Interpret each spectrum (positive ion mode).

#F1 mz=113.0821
57.045 1
68.025 33
68.050 1
69.028 1
70.040 4
70.065 1
71.029 2
71.061 27 C3H7N2+ (CH2N2 lost)
72.064 1
72.937 14
79.054 1
90.948 3
96.056 11 C4H6N3+ (NH3 lost)
113.082 100 C4H9N4+ precursor
-> Ion C4H9N4+, likely [M+H]+ of C4H8N4; structure open. Class: Organonitrogen compounds. Retention time: 16 s.

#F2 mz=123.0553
80.050 12 C5H6N+ (HNCO lost)
81.053 1
96.044 5 C5H6NO+ (HCN lost)
106.029 1 C6H4NO+ (NH3 lost)
123.055 100 C6H7N2O+ precursor
-> C6H6N2O, seen as [M+H]+; assigned to Nicotinamide, NC(=O)c1cccnc1. Class: Pyridines and derivatives. Retention time: 18 s.
Candidates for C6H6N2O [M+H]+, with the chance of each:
  Nicotinamide, NC(=O)c1cccnc1: 0.91
  none of these: 0.09

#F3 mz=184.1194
71.061 14 C3H7N2+
84.960 1
86.071 3 C3H8N3+ (C4H6N2O lost)
111.067 2 C4H7N4+ (C3H7NO lost)
113.082 25 C4H9N4+ (C3H5NO lost)
113.964 2
114.066 38 C4H8N3O+ (C3H6N2 lost)
115.070 2
117.980 1
128.071 3
138.055 1
139.062 16 C5H7N4O+ (C2H7N lost)
167.093 2 C7H11N4O+ (NH3 lost)
184.119 100 C7H14N5O+ precursor
-> Ion C7H14N5O+, likely [M+H]+ of C7H13N5O; structure open. Retention time: 19 s.

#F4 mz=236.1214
70.065 5 C4H8N+
72.081 4
84.081 3
85.028 2
87.092 100 C4H11N2+
88.095 4
90.977 2
97.028 4
113.060 2
150.037 26 C8H8NS+ (C4H10N2 lost)
151.040 3
190.144 2
193.134 3
213.923 2
236.121 94 C12H18N3S+ precursor
-> Ion C12H18N3S+, likely [M+H]+ of C12H17N3S; structure open. Retention time: 20 s.
Candidates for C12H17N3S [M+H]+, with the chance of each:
  N-(2-methylphenyl)piperazine-1-carbothioamide, Cc1ccccc1NC(=S)N1CCNCC1: 0.05
  N-(3-methylphenyl)piperazine-1-carbothioamide, Cc1cccc(NC(=S)N2CCNCC2)c1: 0.05
  none of these: 0.90

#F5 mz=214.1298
60.056 3
70.065 100 C4H8N+
71.061 3
71.069 4
72.081 4 C4H10N+
84.960 3
88.076 2
113.082 29 C4H9N4+
113.964 12
114.066 7 C4H8N3O+
128.951 12
130.109 3
131.975 3
138.055 4
139.062 2
146.092 4 C5H12N3O2+ (C3H4N2 lost)
149.961 3
152.071 5
168.088 3
169.134 3
170.104 3
171.088 3
174.992 2
180.066 3
182.104 22 C7H12N5O+ (CH4O lost)
184.119 9 C7H14N5O+ (CH2O lost)
198.076 4
214.130 30 C8H16N5O2+ precursor
-> The ion is C8H16N5O2+. Retention time: 23 s.

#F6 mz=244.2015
70.065 6 C4H8N+
72.081 10 C4H10N+
84.081 14 C5H10N+
86.096 3
100.076 100 C5H10NO+
100.112 5 C6H14N+
101.071 6 C4H9N2O+
101.079 5
102.091 3
112.051 4
113.035 5 C4H5N2O2+
113.082 5
114.091 30 C6H12NO+
115.087 4
118.086 3
128.107 12 C7H14NO+
130.086 6 C6H12NO2+
154.086 4
175.144 6 C8H19N2O2+ (C4H7N lost)
181.134 3
183.113 3
198.124 6
199.144 4 C10H19N2O2+ (C2H7N lost)
200.128 4
226.107 3
227.175 7 C12H23N2O2+ (NH3 lost)
228.134 3
244.202 99 C12H26N3O2+ precursor
-> Ion C12H26N3O2+, likely [M+H]+ of C12H25N3O2; structure open. Class: Carboxylic acids and derivatives. Retention time: 23 s.
Candidates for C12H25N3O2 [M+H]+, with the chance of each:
  CCC(=O)NCCCCNCCCNC(C)=O (in silico): 0.17
  CCC(=O)NCCCNCCCCNC(C)=O (in silico): 0.04
  none of these: 0.79

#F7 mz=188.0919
72.081 5 C4H10N+
84.044 66 C4H6NO+
85.048 3
86.060 2
86.096 8 C5H12N+
96.081 10 C6H10N+ (C2H4O4 lost)
100.076 3
124.076 14 C7H10NO+ (CH2O2 + H2O lost)
128.071 2
128.107 4
130.050 5 C5H8NO3+ (C3H6O lost)
142.086 17 C7H12NO2+ (CH2O2 lost)
142.123 6
144.102 3
144.138 6
170.081 100 C8H12NO3+ (H2O lost)
170.129 2
171.085 10
188.092 9 C8H14NO4+ precursor
-> The ion is C8H14NO4+. Class: Carboxylic acids and derivatives. Retention time: 24 s.

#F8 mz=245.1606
60.056 8
70.065 23 C4H8N+
71.049 5 C4H7O+
72.081 5 C4H10N+
84.081 11
88.076 4 C4H10NO+
100.076 4 C5H10NO+
112.087 8 C5H10N3+
113.071 8 C5H9N2O+
114.103 4 C5H12N3+
115.087 16 C5H11N2O+
116.071 18 C5H10NO2+
130.086 7
130.098 3 C5H12N3O+
130.109 9
130.123 4
142.123 3 C8H16NO+
158.092 37 C6H12N3O2+ (C4H9NO lost)
159.096 3
175.119 28 C6H15N4O2+ (C4H6O lost)
175.144 10
183.113 5
185.129 12 C9H17N2O2+ (CH4N2O lost)
186.113 29 C9H16NO3+ (CH5N3 lost)
187.116 4
227.150 4 C10H19N4O2+ (H2O lost)
228.134 19 C10H18N3O3+ (NH3 lost)
245.161 100 C10H21N4O3+ precursor
-> Neutral formula C10H20N4O3 ([M+H]+); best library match C4:0 N-Acyl Arginine, SMILES CCCC(=O)NC(CCCN=C(N)N)C(=O)O. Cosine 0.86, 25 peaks. Retention time: 25 s.

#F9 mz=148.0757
78.997 4
79.054 19 C6H7+ (C3H3NO lost)
84.044 92 C4H6NO+ (C5H4 lost)
87.044 8
88.953 9
89.940 13
91.054 4 C7H7+ (C2H3NO lost)
93.070 5 C7H9+ (C2HNO lost)
97.008 11
102.055 28
103.054 52 C8H7+ (CH3NO lost)
105.034 6 C7H5O+ (C2H5N lost)
107.049 24 C7H7O+ (C2H3N lost)
107.950 18
120.024 7
120.081 11 C8H10N+ (CO lost)
121.065 7 C8H9O+ (HCN lost)
121.966 5
122.019 11
125.961 14
130.008 9
130.050 23
130.086 6
130.967 37
131.049 13 C9H7O+ (NH3 lost)
132.004 5
133.052 5
148.076 100 C9H10NO+ precursor
-> The ion is C9H10NO+. May be an in-source fragment. Retention time: 31 s.

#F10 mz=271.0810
84.960 14
95.049 6 C6H7O+
101.023 11 C4H5O3+
123.044 6 C7H7O2+
127.039 100 C6H7O3+
128.042 7
130.109 5
137.060 5 C8H9O2+
151.039 18 C8H7O3+
153.054 8 C8H9O3+
165.055 29 C9H9O3+
169.049 7 C8H9O4+
174.900 8
179.070 17 C10H11O3+ (C2H4O4 lost)
181.050 6 C9H9O4+ (C3H6O3 lost)
183.065 30 C9H11O4+ (C3H4O3 lost)
186.113 7
192.911 11
193.050 15 C10H9O4+ (C2H6O3 lost)
207.065 17 C11H11O4+ (CH2O2 + H2O lost)
210.921 5
225.076 24 C11H13O5+ (CH2O2 lost)
235.060 21 C12H11O5+ (2 H2O lost)
236.064 5
243.087 6 C11H15O6+ (CO lost)
248.900 13
253.071 12 C12H13O6+ (H2O lost)
271.081 6 C12H15O7+ precursor
-> The ion is C12H15O7+. Retention time: 37 s.

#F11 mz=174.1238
60.056 8
72.081 8 C4H10N+
86.060 7 C4H8NO+ (C3H8N2O lost)
86.096 5 C5H12N+ (C2H4N2O2 lost)
87.044 65 C4H7O2+ (C3H9N3 lost)
97.008 7
97.065 13 C6H9O+ (CH7N3O lost)
100.076 5 C5H10NO+ (C2H6N2O lost)
100.112 24 C6H14N+ (CH2N2O2 lost)
106.992 28
113.082 14
115.075 100 C6H11O2+ (CH5N3 lost)
116.079 8
120.951 5
125.003 57
126.955 7
128.082 8 C5H10N3O+ (C2H6O lost)
128.107 6
128.144 11
130.109 7
132.102 10 C6H14NO2+ (CH2N2 lost)
133.927 7
133.950 5
151.938 7
156.102 6
156.138 17
158.003 25
174.124 76 C7H16N3O2+ precursor
-> Ion C7H16N3O2+, likely [M+H]+ of C7H15N3O2; structure open. Retention time: 39 s.

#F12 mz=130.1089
60.056 100
71.061 29 C3H7N2+ (CH5N3 lost)
72.937 2
85.051 20
88.087 19 C3H10N3+ (CH2N2 lost)
97.008 2
113.082 10 C4H9N4+ (NH3 lost)
113.964 3
130.109 70 C4H12N5+ precursor
-> Ion C4H12N5+, likely [M+H]+ of C4H11N5; structure open. Class: Organonitrogen compounds. Retention time: 57 s.

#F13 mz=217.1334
69.049 2
76.881 2
80.948 5
82.036 2
82.945 3
84.960 3
100.076 4 C5H10NO+
147.068 2
159.080 3 C11H11O+ (C2H6N2 lost)
160.076 3
171.068 4
174.091 11 C11H12NO+ (C2H5N lost)
176.107 12 C11H14NO+ (C2H3N lost)
176.972 2
186.092 51 C12H12NO+ (CH5N lost)
187.095 8
188.107 71 C12H14NO+ (CH3N lost)
189.110 10
194.944 3
194.974 4
217.133 100 C13H17N2O+ precursor
-> Ion C13H17N2O+, likely [M+H]+ of C13H16N2O; structure open. Retention time: 60 s.
Candidates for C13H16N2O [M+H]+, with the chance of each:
  CC1c2c(O)ccc3[nH]cc(c23)CCN1C: 0.33
  COc1ccc2[nH]cc3c2c1CN(C)CC3 (in silico): 0.04
  none of these: 0.63

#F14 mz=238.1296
84.960 5
89.060 59
90.976 3
114.055 6 C5H8NO2+
119.034 4
133.086 19
142.050 11
147.066 4
150.066 4 C7H8N3O+ (C3H8N2O lost)
151.097 2
162.090 3
168.077 14 C7H10N3O2+ (C3H6N2 lost)
175.061 4 C8H7N4O+ (C2H9NO lost)
177.113 4
187.777 2
193.072 35 C8H9N4O2+ (C2H7N lost)
195.123 2
203.093 3
206.080 11 C9H10N4O2+•
216.055 4
221.103 100 C10H13N4O2+ (NH3 lost)
222.107 11
234.961 3
238.130 89 C10H16N5O2+ precursor
-> Level 4: C10H16N5O2+. Retention time: 62 s.

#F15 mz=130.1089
60.056 100
71.061 30 C3H7N2+ (CH5N3 lost)
71.930 3
72.937 10
78.997 3
84.044 5
84.081 4
85.051 21
86.096 3
87.004 8
88.087 20 C3H10N3+ (CH2N2 lost)
88.953 3
89.940 2
90.948 4
97.008 11
107.950 5
113.082 10 C4H9N4+ (NH3 lost)
113.964 12
120.024 3
122.019 3
125.961 3
130.109 73 C4H12N5+ precursor
-> Ion C4H12N5+, likely [M+H]+ of C4H11N5; structure open. Class: Organonitrogen compounds. Retention time: 88 s.

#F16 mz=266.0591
56.050 18 C3H6N+
70.949 4
120.081 64 C8H10N+
183.022 9 C7H7N2O2S+ (C4H5NO lost)
209.038 68 C9H9N2O2S+ (C2H3NO lost)
210.251 6
215.028 5
221.038 8 C10H9N2O2S+ (CH3NO lost)
238.064 31 C10H12N3O2S+ (CO lost)
239.023 5
259.935 5
266.059 100 C11H12N3O3S+ precursor
-> Ion C11H12N3O3S+, likely [M+H]+ of C11H11N3O3S; structure open. Retention time: 95 s.
Candidates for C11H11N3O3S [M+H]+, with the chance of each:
  4-(1,1-dioxo-1,2-benzothiazol-3-yl)piperazin-2-one, O=C1CN(C2=NS(=O)(=O)c3ccccc32)CCN1: 0.31
  none of these: 0.69

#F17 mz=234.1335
86.096 6 C5H12N+
90.055 5 C3H8NO2+
103.075 7 C5H11O2+
104.071 100 C4H10NO2+
113.964 14
122.005 6
146.118 7 C7H16NO2+ (C3H4O3 lost)
152.002 7
192.841 6
193.930 10
199.200 6
216.123 12 C10H18NO4+ (H2O lost)
234.133 11 C10H20NO5+ precursor
-> Ion C10H20NO5+, likely [M+H]+ of C10H19NO5; structure open. Class: Carboxylic acids and derivatives. Retention time: 110 s.
Candidates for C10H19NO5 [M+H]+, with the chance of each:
  Methyl pantothenate, COC(=O)CCNC(=O)C(O)C(C)(C)CO: 0.24
  Hopantenic acid, CC(C)(CO)C(O)C(=O)NCCCC(=O)O: 0.03
  none of these: 0.73

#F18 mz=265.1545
72.081 58 C4H10N+
89.107 11 C4H13N2+
120.081 5
122.071 7
126.010 4
128.953 5
137.002 5
145.029 14 C9H5O2+
177.055 100 C10H9O3+ (C4H12N2 lost)
178.058 14
188.098 4
218.029 4
241.170 6
244.281 5
248.127 9 C14H18NO3+ (NH3 lost)
265.154 13 C14H21N2O3+ precursor
-> Tentative: Feruloylputrescine (C14H20N2O3, [M+H]+), COc1cc(C=CC(=O)NCCCCN)ccc1O, or a close isomer. (Phenylpropanoids and polyketides > Cinnamic acids and derivatives). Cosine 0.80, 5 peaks. Retention time: 118 s.

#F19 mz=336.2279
59.050 11 C3H7O+
59.888 6
86.096 6 C5H12N+
91.889 8
97.028 8 C5H5O2+
104.975 6
131.163 7
139.094 7
143.070 9 C7H11O3+
166.808 6
170.824 8
183.793 7
183.896 7
206.118 100 C12H16NO2+
207.121 9
234.124 20 C12H16N3O2+
284.821 10
312.902 7
319.201 21 C18H27N2O3+ (NH3 lost)
336.228 63 C18H30N3O3+ precursor
-> The ion is C18H30N3O3+. Retention time: 127 s.

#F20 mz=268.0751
71.069 2
86.060 100 C4H8NO+
91.889 5
168.099 4
209.038 5 C9H9N2O2S+ (C2H5NO lost)
225.121 3
226.064 37 C9H12N3O2S+ (C2H2O lost)
268.075 14 C11H14N3O3S+ precursor
-> Ion C11H14N3O3S+, likely [M+H]+ of C11H13N3O3S; structure open. Retention time: 127 s.
Candidates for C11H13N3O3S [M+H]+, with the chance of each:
  Sulfisoxazole, Cc1noc(NS(=O)(=O)c2ccc(N)cc2)c1C: 0.30
  N-[2-[(4-cyanophenyl)sulfonylamino]ethyl]acetamide, CC(=O)NCCNS(=O)(=O)c1ccc(C#N)cc1: 0.04
  none of these: 0.66

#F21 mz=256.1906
69.070 1 C5H9+
84.081 1 C5H10N+
89.060 1
130.086 1 C6H12NO2+
133.086 1
158.928 1
191.152 1
192.102 1
193.105 1
211.870 1
220.169 4 C14H22NO+ (2 H2O lost)
232.923 1
238.180 11 C14H24NO2+ (H2O lost)
239.149 1
239.184 1
256.191 100 C14H26NO3+ precursor
-> Ion C14H26NO3+, likely [M+H]+ of C14H25NO3; structure open. Retention time: 129 s.

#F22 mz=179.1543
70.065 32 C4H8N+
70.942 4
72.081 3
73.029 3
91.888 3
105.034 2
108.081 3
110.096 12 C7H12N+ (C4H7N lost)
111.968 30
121.065 2
121.101 2
123.042 2
123.080 4
129.979 7
132.970 2
137.096 3
137.965 2
139.963 7
155.975 3
157.974 5
162.128 100 C11H16N+ (NH3 lost)
163.131 12
174.985 7
179.154 30 C11H19N2+ precursor
-> The ion is C11H19N2+. Retention time: 135 s.

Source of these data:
Organism or sample type: Homo sapiens
Instrument: Q Exactive
Run details: clinical group: schizophrenia; material: stool; method: positive mode, Q Exactive
Title: Schizophrenia and aging study
Keywords: Metabolomics, Stool, LC/MS
